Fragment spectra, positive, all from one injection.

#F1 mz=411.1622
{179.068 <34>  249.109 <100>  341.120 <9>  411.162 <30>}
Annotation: C18H28NaO9+; most likely C18H28O9 as [M+Na]+. No structure assigned. (p = 0.98). It comes off at 4.2 min.
Assigned peaks: 179.068 C8H12NaO3+; 249.109 C12H18NaO4+ (C6H10O5 lost); 341.120 C14H22NaO8+ (C4H6O lost); 411.162 C18H28NaO9+ (precursor)

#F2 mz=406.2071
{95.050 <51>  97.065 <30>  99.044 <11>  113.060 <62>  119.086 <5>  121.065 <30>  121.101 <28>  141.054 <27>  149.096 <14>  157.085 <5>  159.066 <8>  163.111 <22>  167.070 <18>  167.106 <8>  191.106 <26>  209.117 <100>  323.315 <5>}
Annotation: C18H32NO9+; most likely C18H28O9 as [M+NH4]+. No structure assigned. (p = 0.99). It comes off at 4.2 min.
Assigned peaks: 95.050 C6H7O+; 97.065 C6H9O+; 99.044 C5H7O2+; 113.060 C6H9O2+; 119.086 C9H11+; 121.065 C8H9O+; 121.101 C9H13+; 141.054 C7H9O3+; 149.096 C10H13O+; 157.085 C8H13O3+; 159.066 C7H11O4+; 163.111 C11H15O+; 167.070 C9H11O3+; 167.106 C10H15O2+; 191.106 C12H15O2+; 209.117 C12H17O3+ (C6H15NO6 lost)

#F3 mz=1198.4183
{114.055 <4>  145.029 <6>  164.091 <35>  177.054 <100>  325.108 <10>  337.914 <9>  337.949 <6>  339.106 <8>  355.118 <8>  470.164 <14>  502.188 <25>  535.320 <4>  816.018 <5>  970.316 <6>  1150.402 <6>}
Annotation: No annotation. It comes off at 4.2 min.

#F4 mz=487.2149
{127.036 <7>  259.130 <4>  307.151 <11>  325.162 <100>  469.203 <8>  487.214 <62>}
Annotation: C21H36NaO11+; most likely C21H36O11 as [M+Na]+. No structure assigned. (p = 0.92). It comes off at 4.2 min.
Assigned peaks: 127.036 C4H8NaO3+; 259.130 C14H20NaO3+; 307.151 C15H24NaO5+ (C6H12O6 lost); 325.162 C15H26NaO6+ (C6H10O5 lost); 469.203 C21H34NaO10+ (H2O lost); 487.214 C21H36NaO11+ (precursor)

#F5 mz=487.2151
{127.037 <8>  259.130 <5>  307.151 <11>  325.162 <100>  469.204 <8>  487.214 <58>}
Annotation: C21H36NaO11+; most likely C21H36O11 as [M+Na]+. No structure assigned. (p = 0.92). It comes off at 4.2 min.
Assigned peaks: 127.037 C4H8NaO3+; 259.130 C14H20NaO3+; 307.151 C15H24NaO5+ (C6H12O6 lost); 325.162 C15H26NaO6+ (C6H10O5 lost); 469.204 C21H34NaO10+ (H2O lost); 487.214 C21H36NaO11+ (precursor)

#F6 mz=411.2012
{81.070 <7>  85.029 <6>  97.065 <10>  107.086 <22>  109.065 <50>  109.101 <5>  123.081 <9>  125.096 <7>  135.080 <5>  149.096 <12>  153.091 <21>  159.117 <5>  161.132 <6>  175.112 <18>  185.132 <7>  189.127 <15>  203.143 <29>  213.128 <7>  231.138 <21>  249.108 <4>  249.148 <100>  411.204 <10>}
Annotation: Ion formula C21H31O8+; adduct and structure open. May be an in-source fragment. (p = 0.94). It comes off at 4.2 min.
Assigned peaks: 81.070 C6H9+; 85.029 C4H5O2+; 97.065 C6H9O+; 107.086 C8H11+; 109.065 C7H9O+; 109.101 C8H13+; 123.081 C8H11O+; 125.096 C8H13O+; 135.080 C9H11O+; 149.096 C10H13O+; 153.091 C9H13O2+; 159.117 C12H15+; 161.132 C12H17+; 175.112 C12H15O+; 185.132 C14H17+; 189.127 C13H17O+; 203.143 C14H19O+; 213.128 C15H17O+ (C6H14O7 lost); 231.138 C15H19O2+ (C6H12O6 lost); 249.148 C15H21O3+ (C6H10O5 lost); 411.204 C21H31O8+ (precursor)

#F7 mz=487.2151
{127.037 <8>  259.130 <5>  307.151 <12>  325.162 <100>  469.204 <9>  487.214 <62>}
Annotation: C21H36NaO11+; most likely C21H36O11 as [M+Na]+. No structure assigned. (p = 0.92). It comes off at 4.2 min.
Assigned peaks: 127.037 C4H8NaO3+; 259.130 C14H20NaO3+; 307.151 C15H24NaO5+ (C6H12O6 lost); 325.162 C15H26NaO6+ (C6H10O5 lost); 469.204 C21H34NaO10+ (H2O lost); 487.214 C21H36NaO11+ (precursor)

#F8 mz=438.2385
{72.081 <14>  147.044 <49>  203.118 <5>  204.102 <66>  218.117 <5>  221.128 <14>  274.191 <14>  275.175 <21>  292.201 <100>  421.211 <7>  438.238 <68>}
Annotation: Level 3: C25H31N3O4 | [M+H]+ | Dicoumaroyl Spermidine or isomer | O=C(C=Cc1ccc(O)cc1)NCCCCNCCCNC(=O)C=Cc1ccc(O)cc1. It comes off at 4.3 min.
Assigned peaks: 72.081 C4H10N+; 147.044 C9H7O2+; 203.118 C12H15N2O+; 204.102 C12H14NO2+; 221.128 C12H17N2O2+; 274.191 C16H24N3O+ (C9H8O3 lost); 275.175 C16H23N2O2+ (C9H9NO2 lost); 292.201 C16H26N3O2+ (C9H6O2 lost); 421.211 C25H29N2O4+ (NH3 lost); 438.238 C25H32N3O4+ (precursor)

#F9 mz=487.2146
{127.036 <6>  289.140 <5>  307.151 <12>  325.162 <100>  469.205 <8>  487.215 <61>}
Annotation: C21H36NaO11+; most likely C21H36O11 as [M+Na]+. No structure assigned. (p = 0.92). It comes off at 4.3 min.
Assigned peaks: 127.036 C4H8NaO3+; 289.140 C15H22NaO4+ (C6H14O7 lost); 307.151 C15H24NaO5+ (C6H12O6 lost); 325.162 C15H26NaO6+ (C6H10O5 lost); 469.205 C21H34NaO10+ (H2O lost); 487.215 C21H36NaO11+ (precursor)

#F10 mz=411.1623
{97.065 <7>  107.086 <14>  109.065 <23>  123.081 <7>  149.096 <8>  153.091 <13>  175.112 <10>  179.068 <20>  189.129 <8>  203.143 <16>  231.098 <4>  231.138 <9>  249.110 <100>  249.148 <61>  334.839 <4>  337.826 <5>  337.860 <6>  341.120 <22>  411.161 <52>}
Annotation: C18H28NaO9+; most likely C18H28O9 as [M+Na]+. No structure assigned. (p = 0.99). It comes off at 4.3 min.
Assigned peaks: 97.065 C6H9O+; 107.086 C8H11+; 109.065 C7H9O+; 123.081 C8H11O+; 149.096 C10H13O+; 153.091 C9H13O2+; 175.112 C12H15O+; 179.068 C8H12NaO3+; 203.143 C14H19O+; 231.098 C12H16NaO3+ (C6H12O6 lost); 231.138 C15H19O2+ (C3H9NaO7 lost); 249.110 C12H18NaO4+ (C6H10O5 lost); 249.148 C15H21O3+ (C3H7NaO6 lost); 341.120 C14H22NaO8+ (C4H6O lost); 411.161 C18H28NaO9+ (precursor)

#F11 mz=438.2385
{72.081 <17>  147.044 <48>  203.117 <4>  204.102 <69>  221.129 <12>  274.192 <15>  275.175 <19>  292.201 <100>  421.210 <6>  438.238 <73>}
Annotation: [M+H]+ of C25H31N3O4. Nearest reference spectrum Dicoumaroyl Spermidine, O=C(C=Cc1ccc(O)cc1)NCCCCNCCCNC(=O)C=Cc1ccc(O)cc1; the fit is partial, so an isomer is as likely. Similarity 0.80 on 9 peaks. It comes off at 4.3 min.
Assigned peaks: 72.081 C4H10N+; 147.044 C9H7O2+; 203.117 C12H15N2O+; 204.102 C12H14NO2+; 221.129 C12H17N2O2+; 274.192 C16H24N3O+ (C9H8O3 lost); 275.175 C16H23N2O2+ (C9H9NO2 lost); 292.201 C16H26N3O2+ (C9H6O2 lost); 438.238 C25H32N3O4+ (precursor)

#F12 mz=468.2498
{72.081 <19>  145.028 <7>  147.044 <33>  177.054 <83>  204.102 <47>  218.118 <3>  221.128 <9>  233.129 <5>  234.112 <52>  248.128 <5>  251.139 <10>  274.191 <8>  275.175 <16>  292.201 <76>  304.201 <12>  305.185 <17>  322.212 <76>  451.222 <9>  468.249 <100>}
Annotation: Ion formula C26H34N3O5+; adduct and structure open. (p = 1.00). It comes off at 4.3 min.
Assigned peaks: 72.081 C4H10N+; 145.028 C9H5O2+; 147.044 C9H7O2+; 177.054 C10H9O3+; 204.102 C12H14NO2+; 218.118 C13H16NO2+; 221.128 C12H17N2O2+; 233.129 C13H17N2O2+; 234.112 C13H16NO3+; 248.128 C14H18NO3+; 251.139 C13H19N2O3+; 274.191 C16H24N3O+ (C10H10O4 lost); 275.175 C16H23N2O2+ (C10H11NO3 lost); 292.201 C16H26N3O2+ (C10H8O3 lost); 304.201 C17H26N3O2+ (C9H8O3 lost); 305.185 C17H25N2O3+ (C9H9NO2 lost); 322.212 C17H28N3O3+ (C9H6O2 lost); 451.222 C26H31N2O5+ (NH3 lost); 468.249 C26H34N3O5+ (precursor)

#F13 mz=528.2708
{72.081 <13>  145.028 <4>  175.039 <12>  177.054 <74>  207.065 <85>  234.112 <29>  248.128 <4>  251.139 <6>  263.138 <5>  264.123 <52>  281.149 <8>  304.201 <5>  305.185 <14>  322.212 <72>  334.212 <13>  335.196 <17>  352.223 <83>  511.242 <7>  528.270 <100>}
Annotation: Ion formula C28H38N3O7+; adduct and structure open. (p = 1.00). It comes off at 4.3 min.
Assigned peaks: 72.081 C4H10N+; 145.028 C9H5O2+; 175.039 C10H7O3+; 177.054 C10H9O3+; 207.065 C11H11O4+; 234.112 C13H16NO3+; 248.128 C14H18NO3+; 251.139 C13H19N2O3+; 263.138 C14H19N2O3+; 264.123 C14H18NO4+; 281.149 C14H21N2O4+; 304.201 C17H26N3O2+; 305.185 C17H25N2O3+; 322.212 C17H28N3O3+; 334.212 C18H28N3O3+ (C10H10O4 lost); 335.196 C18H27N2O4+ (C10H11NO3 lost); 352.223 C18H30N3O4+ (C10H8O3 lost); 511.242 C28H35N2O7+ (NH3 lost); 528.270 C28H38N3O7+ (precursor)

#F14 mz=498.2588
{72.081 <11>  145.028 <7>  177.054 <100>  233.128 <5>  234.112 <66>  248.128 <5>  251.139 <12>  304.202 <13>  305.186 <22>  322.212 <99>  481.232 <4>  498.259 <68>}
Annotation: Neutral formula C27H35N3O6 ([M+H]+); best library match Di-feruloyl-spermidine, SMILES COc1cc(C=CC(=O)NCCCCNCCCNC(=O)C=Cc2ccc(O)c(OC)c2)ccc1O. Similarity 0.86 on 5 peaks. It comes off at 4.3 min.
Assigned peaks: 145.028 C9H5O2+; 177.054 C10H9O3+ feruloyl acylium; 234.112 C13H16NO3+ from *CCCNC(=O)C=Cc1ccc(O)c(OC)c1; 305.186 C17H25N2O3+ (C10H11NO3 lost); 322.212 C17H28N3O3+ (C10H8O3 lost); 498.259 C27H36N3O6+ (precursor)

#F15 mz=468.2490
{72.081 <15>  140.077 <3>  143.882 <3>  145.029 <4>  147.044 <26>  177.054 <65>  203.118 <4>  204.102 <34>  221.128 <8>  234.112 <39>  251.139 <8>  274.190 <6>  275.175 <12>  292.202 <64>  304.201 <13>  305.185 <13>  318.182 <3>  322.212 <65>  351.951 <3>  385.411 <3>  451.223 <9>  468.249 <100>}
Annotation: Ion formula C26H34N3O5+; adduct and structure open. (p = 1.00). It comes off at 4.3 min.
Assigned peaks: 72.081 C4H10N+; 145.029 C9H5O2+; 147.044 C9H7O2+; 177.054 C10H9O3+; 203.118 C12H15N2O+; 204.102 C12H14NO2+; 221.128 C12H17N2O2+; 234.112 C13H16NO3+; 251.139 C13H19N2O3+; 274.190 C16H24N3O+ (C10H10O4 lost); 275.175 C16H23N2O2+ (C10H11NO3 lost); 292.202 C16H26N3O2+ (C10H8O3 lost); 304.201 C17H26N3O2+ (C9H8O3 lost); 305.185 C17H25N2O3+ (C9H9NO2 lost); 318.182 C17H24N3O3+ (C9H10O2 lost); 322.212 C17H28N3O3+ (C9H6O2 lost); 451.223 C26H31N2O5+ (NH3 lost); 468.249 C26H34N3O5+ (precursor)

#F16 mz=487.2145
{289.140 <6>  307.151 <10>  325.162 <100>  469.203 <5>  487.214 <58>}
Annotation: C21H36NaO11+; most likely C21H36O11 as [M+Na]+. No structure assigned. (p = 0.92). It comes off at 4.3 min.
Assigned peaks: 289.140 C15H22NaO4+ (C6H14O7 lost); 307.151 C15H24NaO5+ (C6H12O6 lost); 325.162 C15H26NaO6+ (C6H10O5 lost); 469.203 C21H34NaO10+ (H2O lost); 487.214 C21H36NaO11+ (precursor)

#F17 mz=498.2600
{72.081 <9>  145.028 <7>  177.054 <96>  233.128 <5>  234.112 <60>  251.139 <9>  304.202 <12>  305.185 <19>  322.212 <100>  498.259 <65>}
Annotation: Level 2: Di-feruloyl-spermidine | C27H35N3O6 | [M+H]+ | COc1cc(C=CC(=O)NCCCCNCCCNC(=O)C=Cc2ccc(O)c(OC)c2)ccc1O. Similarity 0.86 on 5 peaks. It comes off at 4.3 min.
Assigned peaks: 145.028 C9H5O2+; 177.054 C10H9O3+ feruloyl acylium; 234.112 C13H16NO3+ from *CCCNC(=O)C=Cc1ccc(O)c(OC)c1; 305.185 C17H25N2O3+ (C10H11NO3 lost); 322.212 C17H28N3O3+ (C10H8O3 lost); 498.259 C27H36N3O6+ (precursor)

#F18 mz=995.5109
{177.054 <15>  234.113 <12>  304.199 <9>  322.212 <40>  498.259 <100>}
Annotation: Ion formula C54H71N6O12+; adduct and structure open. (p = 0.98). It comes off at 4.3 min.
Assigned peaks: 177.054 C10H9O3+; 234.113 C13H16NO3+; 304.199 C12H26N5O4+; 322.212 C17H28N3O3+; 498.259 C27H36N3O6+

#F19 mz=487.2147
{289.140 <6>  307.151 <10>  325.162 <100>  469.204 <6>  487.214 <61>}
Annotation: C21H36NaO11+; most likely C21H36O11 as [M+Na]+. No structure assigned. (p = 0.92). It comes off at 4.4 min.
Assigned peaks: 289.140 C15H22NaO4+ (C6H14O7 lost); 307.151 C15H24NaO5+ (C6H12O6 lost); 325.162 C15H26NaO6+ (C6H10O5 lost); 469.204 C21H34NaO10+ (H2O lost); 487.214 C21H36NaO11+ (precursor)

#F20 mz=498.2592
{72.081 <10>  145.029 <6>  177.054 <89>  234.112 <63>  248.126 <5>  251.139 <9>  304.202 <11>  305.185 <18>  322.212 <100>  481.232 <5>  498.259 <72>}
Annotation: C27H35N3O6, [M+H]+: Di-feruloyl-spermidine or an isomer (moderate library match). COc1cc(C=CC(=O)NCCCCNCCCNC(=O)C=Cc2ccc(O)c(OC)c2)ccc1O. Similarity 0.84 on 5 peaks. It comes off at 4.4 min.
Assigned peaks: 145.029 C9H5O2+; 177.054 C10H9O3+; 234.112 C13H16NO3+; 305.185 C17H25N2O3+ (C10H11NO3 lost); 322.212 C17H28N3O3+ (C10H8O3 lost); 498.259 C27H36N3O6+ (precursor)

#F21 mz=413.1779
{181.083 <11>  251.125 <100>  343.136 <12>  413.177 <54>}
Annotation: C18H30NaO9+; most likely C18H30O9 as [M+Na]+. No structure assigned. (p = 0.99). It comes off at 4.4 min.
Assigned peaks: 181.083 C8H14NaO3+; 251.125 C12H20NaO4+ (C6H10O5 lost); 343.136 C14H24NaO8+ (C4H6O lost); 413.177 C18H30NaO9+ (precursor)

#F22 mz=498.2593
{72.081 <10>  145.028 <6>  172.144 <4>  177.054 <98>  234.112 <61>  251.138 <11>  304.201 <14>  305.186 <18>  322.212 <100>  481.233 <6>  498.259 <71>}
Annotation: Neutral formula C27H35N3O6 ([M+H]+); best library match Di-feruloyl-spermidine, SMILES COc1cc(C=CC(=O)NCCCCNCCCNC(=O)C=Cc2ccc(O)c(OC)c2)ccc1O. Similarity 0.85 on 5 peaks. It comes off at 4.4 min.
Assigned peaks: 145.028 C9H5O2+; 177.054 C10H9O3+ feruloyl acylium; 234.112 C13H16NO3+ from *CCCNC(=O)C=Cc1ccc(O)c(OC)c1; 305.186 C17H25N2O3+ (C10H11NO3 lost); 322.212 C17H28N3O3+ (C10H8O3 lost); 498.259 C27H36N3O6+ (precursor)

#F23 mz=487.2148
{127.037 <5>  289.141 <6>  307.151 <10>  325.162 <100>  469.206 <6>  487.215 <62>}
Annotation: C21H36NaO11+; most likely C21H36O11 as [M+Na]+. No structure assigned. (p = 0.92). It comes off at 4.4 min.
Assigned peaks: 127.037 C4H8NaO3+; 289.141 C15H22NaO4+ (C6H14O7 lost); 307.151 C15H24NaO5+ (C6H12O6 lost); 325.162 C15H26NaO6+ (C6H10O5 lost); 469.206 C21H34NaO10+ (H2O lost); 487.215 C21H36NaO11+ (precursor)

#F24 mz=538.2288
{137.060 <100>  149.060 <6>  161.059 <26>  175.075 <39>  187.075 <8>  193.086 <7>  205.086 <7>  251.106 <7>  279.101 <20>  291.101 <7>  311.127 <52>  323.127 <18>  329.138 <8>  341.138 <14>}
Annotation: Neutral formula C26H32O11 ([M+NH4]+); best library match Dehydrodiconiferyl alcohol 4-O-beta-D-glucopyranoside, SMILES COc1cc(C2Oc3c(OC)cc(C=CCO)cc3C2CO)ccc1OC1OC(CO)C(O)C(O)C1O. A positional isomer or stereoisomer could give the same spectrum. It comes off at 4.4 min.
Assigned peaks: 137.060 C8H9O2+; 149.060 C9H9O2+; 161.059 C10H9O2+; 175.075 C11H11O2+; 187.075 C12H11O2+; 193.086 C11H13O3+; 205.086 C12H13O3+; 251.106 C17H15O2+; 279.101 C18H15O3+; 291.101 C19H15O3+; 311.127 C19H19O4+; 329.138 C19H21O5+; 341.138 C20H21O5+ (C6H15NO6 lost)

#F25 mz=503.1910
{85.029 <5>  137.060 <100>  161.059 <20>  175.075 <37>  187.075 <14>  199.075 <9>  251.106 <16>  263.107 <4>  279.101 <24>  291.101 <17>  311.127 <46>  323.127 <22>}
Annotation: Ion formula C26H31O10+; adduct and structure open. (p = 1.00). It comes off at 4.4 min.
Assigned peaks: 85.029 C4H5O2+; 137.060 C8H9O2+; 161.059 C10H9O2+; 175.075 C11H11O2+; 187.075 C12H11O2+; 199.075 C13H11O2+; 251.106 C17H15O2+; 263.107 C18H15O2+; 279.101 C18H15O3+; 291.101 C19H15O3+; 311.127 C19H19O4+ (C7H12O6 lost); 323.127 C20H19O4+ (C6H12O6 lost)

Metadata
Organism: Aglaonema commutatum
MS platform: Orbitrap Fusion
Study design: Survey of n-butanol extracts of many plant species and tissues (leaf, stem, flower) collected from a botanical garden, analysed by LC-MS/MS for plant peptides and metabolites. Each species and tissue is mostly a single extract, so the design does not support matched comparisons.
Setting: botanical garden, adult live plants
Material: flower
Data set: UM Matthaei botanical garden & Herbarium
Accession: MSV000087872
